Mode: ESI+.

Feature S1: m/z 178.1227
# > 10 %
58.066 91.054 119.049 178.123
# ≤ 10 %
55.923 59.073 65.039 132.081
Composition C11H16NO+; not identified further. Eluted at 4.2 min.
Candidates for C11H16NO [M]+, with the chance of each: (3-formylphenyl)methyl-trimethylazanium, C[N+](C)(C)Cc1cccc(C=O)c1, p=34% | (2-formylphenyl)methyl-trimethylazanium, C[N+](C)(C)Cc1ccccc1C=O, p=27% | trimethyl(phenacyl)azanium, C[N+](C)(C)CC(=O)c1ccccc1, p=16% | (4-formylphenyl)methyl-trimethylazanium, C[N+](C)(C)Cc1ccc(C=O)cc1, p=4% | something else, p=19%
Fragment ions: 58.066 C3H8N+ | 91.054 C7H7+ (loss of C4H9NO) | 119.049 C8H7O+ (loss of C3H9N) | 178.123 C11H16NO+ (precursor)

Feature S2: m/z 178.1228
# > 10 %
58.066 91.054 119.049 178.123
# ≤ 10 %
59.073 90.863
Composition C11H16NO+; not identified further. Likely class: Benzene and substituted derivatives. Eluted at 4.5 min.
Candidates for C11H16NO [M]+, with the chance of each: (3-formylphenyl)methyl-trimethylazanium, C[N+](C)(C)Cc1cccc(C=O)c1, p=34% | (2-formylphenyl)methyl-trimethylazanium, C[N+](C)(C)Cc1ccccc1C=O, p=27% | trimethyl(phenacyl)azanium, C[N+](C)(C)CC(=O)c1ccccc1, p=16% | (4-formylphenyl)methyl-trimethylazanium, C[N+](C)(C)Cc1ccc(C=O)cc1, p=4% | something else, p=19%
Fragment ions: 58.066 C3H8N+ | 91.054 C7H7+ (loss of C4H9NO) | 119.049 C8H7O+ (loss of C3H9N) | 178.123 C11H16NO+ (precursor)

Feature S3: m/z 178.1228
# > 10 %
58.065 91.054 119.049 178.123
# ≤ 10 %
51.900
C11H16NO+; most likely C11H15NO as [M+H]+. No structure assigned. Eluted at 2.7 min.
Fragment ions: 58.065 C3H8N+ | 91.054 C7H7+ (loss of C4H9NO) | 119.049 C8H7O+ (loss of C3H9N) | 178.123 C11H16NO+ (precursor)

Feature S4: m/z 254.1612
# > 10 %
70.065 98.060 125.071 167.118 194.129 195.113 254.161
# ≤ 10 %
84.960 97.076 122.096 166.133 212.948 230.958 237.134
Composition C11H20N5O2+; not identified further. Likely class: Carboxylic acids and derivatives. Eluted at 3.9 min.
Fragment ions: 70.065 C4H8N+ | 97.076 C5H9N2+ | 98.060 C5H8NO+ | 122.096 C8H12N+ | 125.071 C6H9N2O+ | 166.133 C9H16N3+ (loss of C2H4N2O2) | 167.118 C9H15N2O+ (loss of C2H5N3O) | 194.129 C10H16N3O+ (loss of CH4N2O) | 195.113 C10H15N2O2+ (loss of CH5N3) | 254.161 C11H20N5O2+ (precursor)

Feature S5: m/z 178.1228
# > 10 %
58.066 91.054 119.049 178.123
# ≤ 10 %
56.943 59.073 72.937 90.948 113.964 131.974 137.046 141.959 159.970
Composition C11H16NO+; not identified further. Eluted at 2.5 min.
Candidates for C11H16NO [M]+, with the chance of each: (3-formylphenyl)methyl-trimethylazanium, C[N+](C)(C)Cc1cccc(C=O)c1, p=34% | (2-formylphenyl)methyl-trimethylazanium, C[N+](C)(C)Cc1ccccc1C=O, p=27% | trimethyl(phenacyl)azanium, C[N+](C)(C)CC(=O)c1ccccc1, p=16% | (4-formylphenyl)methyl-trimethylazanium, C[N+](C)(C)Cc1ccc(C=O)cc1, p=4% | something else, p=19%
Fragment ions: 58.066 C3H8N+ | 91.054 C7H7+ (loss of C4H9NO) | 119.049 C8H7O+ (loss of C3H9N) | 178.123 C11H16NO+ (precursor)

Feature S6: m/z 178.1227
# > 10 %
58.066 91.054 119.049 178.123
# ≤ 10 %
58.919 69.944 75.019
Composition C11H16NO+; not identified further. Eluted at 3.1 min.
Candidates for C11H16NO [M]+, with the chance of each: (3-formylphenyl)methyl-trimethylazanium, C[N+](C)(C)Cc1cccc(C=O)c1, p=34% | (2-formylphenyl)methyl-trimethylazanium, C[N+](C)(C)Cc1ccccc1C=O, p=27% | trimethyl(phenacyl)azanium, C[N+](C)(C)CC(=O)c1ccccc1, p=16% | (4-formylphenyl)methyl-trimethylazanium, C[N+](C)(C)Cc1ccc(C=O)cc1, p=4% | something else, p=19%
Fragment ions: 58.066 C3H8N+ | 91.054 C7H7+ (loss of C4H9NO) | 119.049 C8H7O+ (loss of C3H9N) | 178.123 C11H16NO+ (precursor)

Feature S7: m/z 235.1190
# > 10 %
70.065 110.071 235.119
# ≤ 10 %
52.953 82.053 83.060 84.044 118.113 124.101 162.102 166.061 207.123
Level 2: Cyclo(his-pro) | C11H14N4O2 | [M+H]+ | c1(CC2NC(=O)C3CCCN3C2=O)cnc[nH]1. Compound class: Carboxylic acids and derivatives. Eluted at 2.6 min.
Fragment ions: 70.065 C4H8N+ | 83.060 C4H7N2+ | 110.071 C5H8N3+ | 162.102 C9H12N3+ (loss of C2H3NO2) | 166.061 C7H8N3O2+ (loss of C4H7N) | 235.119 C11H15N4O2+ (precursor)

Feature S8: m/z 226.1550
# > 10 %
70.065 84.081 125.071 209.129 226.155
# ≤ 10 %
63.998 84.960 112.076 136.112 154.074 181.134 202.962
C11H20N3O2+; most likely C11H19N3O2 as [M+H]+. No structure assigned. Likely class: Carboxylic acids and derivatives. Eluted at 3.3 min.
Candidates for C11H19N3O2 [M+H]+, with the chance of each: NCCCCC1NC(=O)C2CCCN2C1=O, p=30% | something else, p=70%
Fragment ions: 70.065 C4H8N+ | 84.081 C5H10N+ | 112.076 C6H10NO+ | 125.071 C6H9N2O+ | 154.074 C7H10N2O2+• | 181.134 C10H17N2O+ (loss of CH3NO) | 209.129 C11H17N2O2+ (loss of NH3) | 226.155 C11H20N3O2+ (precursor)

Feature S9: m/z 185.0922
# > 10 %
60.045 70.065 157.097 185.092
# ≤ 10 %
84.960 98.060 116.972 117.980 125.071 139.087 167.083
Composition C8H13N2O3+; not identified further. Likely class: Carboxylic acids and derivatives. Eluted at 3.8 min.
Candidates for C8H12N2O3 [M+H]+, with the chance of each: O=C1NC(CO)C(=O)N2CCCC12, p=47% | something else, p=53%
Fragment ions: 60.045 C2H6NO+ | 70.065 C4H8N+ | 98.060 C5H8NO+ (loss of C3H5NO2) | 139.087 C7H11N2O+ (loss of CH2O2) | 157.097 C7H13N2O2+ (loss of CO) | 185.092 C8H13N2O3+ (precursor)

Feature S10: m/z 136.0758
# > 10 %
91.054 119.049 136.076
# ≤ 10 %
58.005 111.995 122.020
Composition C8H10NO+; not identified further. May be an in-source fragment. Eluted at 2.9 min.
Fragment ions: 91.054 C7H7+ (loss of CH3NO) | 119.049 C8H7O+ (loss of NH3) | 136.076 C8H10NO+ (precursor)

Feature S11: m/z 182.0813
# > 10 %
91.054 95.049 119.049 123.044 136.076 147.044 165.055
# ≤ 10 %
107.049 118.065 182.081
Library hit: Tyrosine; C9H11NO3; [M+H]+; NC(Cc1ccc(O)cc1)C(=O)O. Compound class: Organic acids and derivatives / Carboxylic acids and derivatives. Eluted at 2.7 min.
Fragment ions: 91.054 C7H7+ (loss of C2H5NO3) | 95.049 C6H7O+ (loss of C3H5NO2) | 107.049 C7H7O+ (loss of C2H5NO2) | 118.065 C8H8N+ (loss of CH2O2 + H2O) | 119.049 C8H7O+ (loss of CH5NO2) | 123.044 C7H7O2+ (loss of C2H5NO) | 136.076 C8H10NO+ (loss of CH2O2) | 147.044 C9H7O2+ (loss of H2O + NH3) | 165.055 C9H9O3+ (loss of NH3) | 182.081 C9H12NO3+ (precursor)

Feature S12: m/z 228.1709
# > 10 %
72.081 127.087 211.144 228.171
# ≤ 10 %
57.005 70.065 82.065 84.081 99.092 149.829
C11H22N3O2+; most likely C11H21N3O2 as [M+H]+. No structure assigned. Eluted at 4.3 min.
Fragment ions: 70.065 C4H8N+ | 72.081 C4H10N+ | 82.065 C5H8N+ | 84.081 C5H10N+ | 99.092 C5H11N2+ | 127.087 C6H11N2O+ | 211.144 C11H19N2O2+ (loss of NH3) | 228.171 C11H22N3O2+ (precursor)

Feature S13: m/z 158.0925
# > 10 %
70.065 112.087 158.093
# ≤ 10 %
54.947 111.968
C6H12N3O2+; most likely C6H11N3O2 as [M+H]+. No structure assigned. Likely class: Carboxylic acids and derivatives. Eluted at 2.5 min.
Fragment ions: 70.065 C4H8N+ (loss of C2H4N2O2) | 112.087 C5H10N3+ (loss of CH2O2) | 158.093 C6H12N3O2+ (precursor)

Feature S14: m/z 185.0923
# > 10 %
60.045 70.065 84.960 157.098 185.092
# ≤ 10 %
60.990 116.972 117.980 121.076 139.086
Composition C8H13N2O3+; not identified further. Eluted at 3.7 min.
Candidates for C8H12N2O3 [M+H]+, with the chance of each: O=C1NC(CO)C(=O)N2CCCC12, p=16% | something else, p=84%
Fragment ions: 60.045 C2H6NO+ | 70.065 C4H8N+ | 121.076 C7H9N2+ (loss of CH2O2 + H2O) | 139.086 C7H11N2O+ (loss of CH2O2) | 157.098 C7H13N2O2+ (loss of CO) | 185.092 C8H13N2O3+ (precursor)

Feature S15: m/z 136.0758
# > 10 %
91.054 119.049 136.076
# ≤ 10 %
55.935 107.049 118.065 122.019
Composition C8H10NO+; not identified further. May be an in-source fragment. Eluted at 2.6 min.
Fragment ions: 91.054 C7H7+ (loss of CH3NO) | 107.049 C7H7O+ (loss of CH3N) | 119.049 C8H7O+ (loss of NH3) | 136.076 C8H10NO+ (precursor)

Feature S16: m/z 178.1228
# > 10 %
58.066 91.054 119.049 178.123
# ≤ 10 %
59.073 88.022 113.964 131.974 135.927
Composition C11H16NO+; not identified further. Eluted at 3.4 min.
Candidates for C11H16NO [M]+, with the chance of each: (3-formylphenyl)methyl-trimethylazanium, C[N+](C)(C)Cc1cccc(C=O)c1, p=34% | (2-formylphenyl)methyl-trimethylazanium, C[N+](C)(C)Cc1ccccc1C=O, p=27% | trimethyl(phenacyl)azanium, C[N+](C)(C)CC(=O)c1ccccc1, p=16% | (4-formylphenyl)methyl-trimethylazanium, C[N+](C)(C)Cc1ccc(C=O)cc1, p=4% | something else, p=19%
Fragment ions: 58.066 C3H8N+ | 91.054 C7H7+ (loss of C4H9NO) | 119.049 C8H7O+ (loss of C3H9N) | 178.123 C11H16NO+ (precursor)

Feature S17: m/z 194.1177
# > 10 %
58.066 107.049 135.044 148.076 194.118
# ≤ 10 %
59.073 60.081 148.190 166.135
C11H16NO2+; most likely C11H16NO2 as [M]+. No structure assigned. Eluted at 4.2 min.
Candidates for C11H16NO2 [M]+, with the chance of each: (4-carboxyphenyl)methyl-trimethylazanium, C[N+](C)(C)Cc1ccc(C(=O)O)cc1, p=52% | (3-carboxyphenyl)methyl-trimethylazanium, C[N+](C)(C)Cc1cccc(C(=O)O)c1, p=6% | something else, p=42%
Fragment ions: 58.066 C3H8N+ | 107.049 C7H7O+ (loss of C4H9NO) | 135.044 C8H7O2+ (loss of C3H9N) | 148.076 C9H10NO+ (loss of C2H6O) | 194.118 C11H16NO2+ (precursor)

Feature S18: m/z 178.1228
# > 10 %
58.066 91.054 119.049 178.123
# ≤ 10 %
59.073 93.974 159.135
Composition C11H16NO+; not identified further. Likely class: Benzene and substituted derivatives. Eluted at 4.6 min.
Candidates for C11H16NO [M]+, with the chance of each: (3-formylphenyl)methyl-trimethylazanium, C[N+](C)(C)Cc1cccc(C=O)c1, p=34% | (2-formylphenyl)methyl-trimethylazanium, C[N+](C)(C)Cc1ccccc1C=O, p=27% | trimethyl(phenacyl)azanium, C[N+](C)(C)CC(=O)c1ccccc1, p=16% | (4-formylphenyl)methyl-trimethylazanium, C[N+](C)(C)Cc1ccc(C=O)cc1, p=4% | something else, p=19%
Fragment ions: 58.066 C3H8N+ | 91.054 C7H7+ (loss of C4H9NO) | 119.049 C8H7O+ (loss of C3H9N) | 178.123 C11H16NO+ (precursor)

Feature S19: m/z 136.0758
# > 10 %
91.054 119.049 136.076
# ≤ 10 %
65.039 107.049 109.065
Composition C8H10NO+; not identified further. May be an in-source fragment. Eluted at 3.2 min.
Fragment ions: 91.054 C7H7+ (loss of CH3NO) | 107.049 C7H7O+ (loss of CH3N) | 119.049 C8H7O+ (loss of NH3) | 136.076 C8H10NO+ (precursor)

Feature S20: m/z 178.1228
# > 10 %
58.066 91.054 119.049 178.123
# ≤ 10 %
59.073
Composition C11H16NO+; not identified further. Likely class: Benzene and substituted derivatives. Eluted at 4.4 min.
Candidates for C11H16NO [M]+, with the chance of each: (3-formylphenyl)methyl-trimethylazanium, C[N+](C)(C)Cc1cccc(C=O)c1, p=34% | (2-formylphenyl)methyl-trimethylazanium, C[N+](C)(C)Cc1ccccc1C=O, p=27% | trimethyl(phenacyl)azanium, C[N+](C)(C)CC(=O)c1ccccc1, p=16% | (4-formylphenyl)methyl-trimethylazanium, C[N+](C)(C)Cc1ccc(C=O)cc1, p=4% | something else, p=19%
Fragment ions: 58.066 C3H8N+ | 91.054 C7H7+ (loss of C4H9NO) | 119.049 C8H7O+ (loss of C3H9N) | 178.123 C11H16NO+ (precursor)

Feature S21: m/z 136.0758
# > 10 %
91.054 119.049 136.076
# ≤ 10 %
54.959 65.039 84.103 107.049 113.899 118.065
Composition C8H10NO+; not identified further. May be an in-source fragment. Eluted at 3.0 min.
Fragment ions: 91.054 C7H7+ (loss of CH3NO) | 107.049 C7H7O+ (loss of CH3N) | 119.049 C8H7O+ (loss of NH3) | 136.076 C8H10NO+ (precursor)

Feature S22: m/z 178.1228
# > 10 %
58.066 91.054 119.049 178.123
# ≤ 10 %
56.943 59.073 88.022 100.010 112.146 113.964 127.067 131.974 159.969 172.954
Composition C11H16NO+; not identified further. Eluted at 3.2 min.
Candidates for C11H16NO [M]+, with the chance of each: (3-formylphenyl)methyl-trimethylazanium, C[N+](C)(C)Cc1cccc(C=O)c1, p=34% | (2-formylphenyl)methyl-trimethylazanium, C[N+](C)(C)Cc1ccccc1C=O, p=27% | trimethyl(phenacyl)azanium, C[N+](C)(C)CC(=O)c1ccccc1, p=16% | (4-formylphenyl)methyl-trimethylazanium, C[N+](C)(C)Cc1ccc(C=O)cc1, p=4% | something else, p=19%
Fragment ions: 58.066 C3H8N+ | 91.054 C7H7+ (loss of C4H9NO) | 119.049 C8H7O+ (loss of C3H9N) | 178.123 C11H16NO+ (precursor)

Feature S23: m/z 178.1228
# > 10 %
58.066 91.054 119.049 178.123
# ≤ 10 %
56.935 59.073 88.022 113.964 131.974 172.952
Composition C11H16NO+; not identified further. Eluted at 4.1 min.
Candidates for C11H16NO [M]+, with the chance of each: (3-formylphenyl)methyl-trimethylazanium, C[N+](C)(C)Cc1cccc(C=O)c1, p=34% | (2-formylphenyl)methyl-trimethylazanium, C[N+](C)(C)Cc1ccccc1C=O, p=27% | trimethyl(phenacyl)azanium, C[N+](C)(C)CC(=O)c1ccccc1, p=16% | (4-formylphenyl)methyl-trimethylazanium, C[N+](C)(C)Cc1ccc(C=O)cc1, p=4% | something else, p=19%
Fragment ions: 58.066 C3H8N+ | 91.054 C7H7+ (loss of C4H9NO) | 119.049 C8H7O+ (loss of C3H9N) | 178.123 C11H16NO+ (precursor)

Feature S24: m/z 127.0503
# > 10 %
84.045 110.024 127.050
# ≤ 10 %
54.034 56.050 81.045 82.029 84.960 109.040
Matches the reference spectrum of Thymine. Formula C5H6N2O2, ion [M+H]+, structure Cc1cnc(O)nc1O. Compound class: Organoheterocyclic compounds > Diazines. Eluted at 4.0 min.
Fragment ions: 54.034 C3H4N+ (loss of C2H3NO2) | 56.050 C3H6N+ (loss of C2HNO2) | 81.045 C4H5N2+ (loss of CH2O2) | 82.029 C4H4NO+ (loss of CH3NO) | 84.045 C4H6NO+ (loss of HNCO) | 109.040 C5H5N2O+ (loss of H2O) | 110.024 C5H4NO2+ (loss of NH3) | 127.050 C5H7N2O2+ (precursor)

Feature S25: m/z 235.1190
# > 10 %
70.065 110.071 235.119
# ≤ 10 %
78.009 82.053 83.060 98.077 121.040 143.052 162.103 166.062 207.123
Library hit: Cyclo(his-pro); C11H14N4O2; [M+H]+; O=C1NC(Cc2cnc[nH]2)C(=O)N2CCCC12. Compound class: Organic acids and derivatives / Carboxylic acids and derivatives. Eluted at 2.8 min.
Fragment ions: 70.065 C4H8N+ | 83.060 C4H7N2+ | 110.071 C5H8N3+ | 121.040 C6H5N2O+ | 162.103 C9H12N3+ (loss of C2H3NO2) | 166.062 C7H8N3O2+ (loss of C4H7N) | 235.119 C11H15N4O2+ (precursor)

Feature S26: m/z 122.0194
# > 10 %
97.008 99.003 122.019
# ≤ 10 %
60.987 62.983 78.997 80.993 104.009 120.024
Unassigned. Eluted at 3.4 min.

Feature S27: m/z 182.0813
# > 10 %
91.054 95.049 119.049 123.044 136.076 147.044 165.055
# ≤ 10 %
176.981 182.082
Level 2: Tyrosine | C9H11NO3 | [M+H]+ | c1cc(O)ccc1CC(N)C(=O)O. Class: Organic acids and derivatives > Carboxylic acids and derivatives. Eluted at 2.8 min.
Fragment ions: 91.054 C7H7+ (loss of C2H5NO3) | 95.049 C6H7O+ (loss of C3H5NO2) | 119.049 C8H7O+ (loss of CH5NO2) | 123.044 C7H7O2+ (loss of C2H5NO) | 136.076 C8H10NO+ (loss of CH2O2) | 147.044 C9H7O2+ (loss of H2O + NH3) | 165.055 C9H9O3+ (loss of NH3) | 182.082 C9H12NO3+ (precursor)

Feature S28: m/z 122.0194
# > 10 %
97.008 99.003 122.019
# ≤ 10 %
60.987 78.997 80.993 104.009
Unassigned. Eluted at 3.3 min.

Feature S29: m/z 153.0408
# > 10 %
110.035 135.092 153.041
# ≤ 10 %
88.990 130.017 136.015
C5H5N4O2+; most likely C5H4N4O2 as [M+H]+. No structure assigned. Eluted at 3.0 min.
Candidates for C5H4N4O2 [M+H]+, with the chance of each: Oxypurinol, O=c1nc2[nH][nH]cc-2c(=O)[nH]1, p=38% | something else, p=62%
Fragment ions: 110.035 C4H4N3O+ (loss of HNCO) | 153.041 C5H5N4O2+ (precursor)

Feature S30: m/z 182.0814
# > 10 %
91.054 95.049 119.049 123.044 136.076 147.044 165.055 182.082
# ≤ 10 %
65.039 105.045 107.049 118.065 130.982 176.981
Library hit: Tyrosine; C9H11NO3; [M+H]+; NC(Cc1ccc(O)cc1)C(=O)O. (Carboxylic acids and derivatives). Eluted at 3.2 min.
Fragment ions: 91.054 C7H7+ (loss of C2H5NO3) | 95.049 C6H7O+ (loss of C3H5NO2) | 107.049 C7H7O+ (loss of C2H5NO2) | 118.065 C8H8N+ (loss of CH2O2 + H2O) | 119.049 C8H7O+ (loss of CH5NO2) | 123.044 C7H7O2+ (loss of C2H5NO) | 136.076 C8H10NO+ (loss of CH2O2) | 147.044 C9H7O2+ (loss of H2O + NH3) | 165.055 C9H9O3+ (loss of NH3) | 182.082 C9H12NO3+ (precursor)

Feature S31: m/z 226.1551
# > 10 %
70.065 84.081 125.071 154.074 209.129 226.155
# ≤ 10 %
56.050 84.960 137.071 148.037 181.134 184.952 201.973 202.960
C11H20N3O2+; most likely C11H19N3O2 as [M+H]+. No structure assigned. Likely class: Carboxylic acids and derivatives. Eluted at 3.8 min.
Candidates for C11H19N3O2 [M+H]+, with the chance of each: NCCCCC1NC(=O)C2CCCN2C1=O, p=30% | something else, p=70%
Fragment ions: 70.065 C4H8N+ | 84.081 C5H10N+ | 125.071 C6H9N2O+ | 154.074 C7H10N2O2+• | 181.134 C10H17N2O+ (loss of CH3NO) | 209.129 C11H17N2O2+ (loss of NH3) | 226.155 C11H20N3O2+ (precursor)

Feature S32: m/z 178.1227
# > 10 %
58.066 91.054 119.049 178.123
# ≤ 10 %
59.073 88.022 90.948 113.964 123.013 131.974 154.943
Composition C11H16NO+; not identified further. Eluted at 2.8 min.
Candidates for C11H16NO [M]+, with the chance of each: (3-formylphenyl)methyl-trimethylazanium, C[N+](C)(C)Cc1cccc(C=O)c1, p=34% | (2-formylphenyl)methyl-trimethylazanium, C[N+](C)(C)Cc1ccccc1C=O, p=27% | trimethyl(phenacyl)azanium, C[N+](C)(C)CC(=O)c1ccccc1, p=16% | (4-formylphenyl)methyl-trimethylazanium, C[N+](C)(C)Cc1ccc(C=O)cc1, p=4% | something else, p=19%
Fragment ions: 58.066 C3H8N+ | 91.054 C7H7+ (loss of C4H9NO) | 119.049 C8H7O+ (loss of C3H9N) | 178.123 C11H16NO+ (precursor)

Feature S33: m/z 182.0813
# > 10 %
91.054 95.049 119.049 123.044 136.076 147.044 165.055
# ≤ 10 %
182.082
Neutral formula C9H11NO3 ([M+H]+); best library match Tyrosine, SMILES NC(Cc1ccc(O)cc1)C(=O)O. Class: Carboxylic acids and derivatives. Eluted at 3.1 min.
Fragment ions: 91.054 C7H7+ (loss of C2H5NO3) | 95.049 C6H7O+ (loss of C3H5NO2) | 119.049 C8H7O+ (loss of CH5NO2) | 123.044 C7H7O2+ (loss of C2H5NO) | 136.076 C8H10NO+ (loss of CH2O2) | 147.044 C9H7O2+ (loss of H2O + NH3) | 165.055 C9H9O3+ (loss of NH3) | 182.082 C9H12NO3+ (precursor)

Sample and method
Organism: Camellia sinensis
Acquired on: Thermo Q-Exactive Focus
Material: dark tea leaves
Title: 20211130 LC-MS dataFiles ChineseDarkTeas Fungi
Tags: Chinese dark teas, fungi
Repository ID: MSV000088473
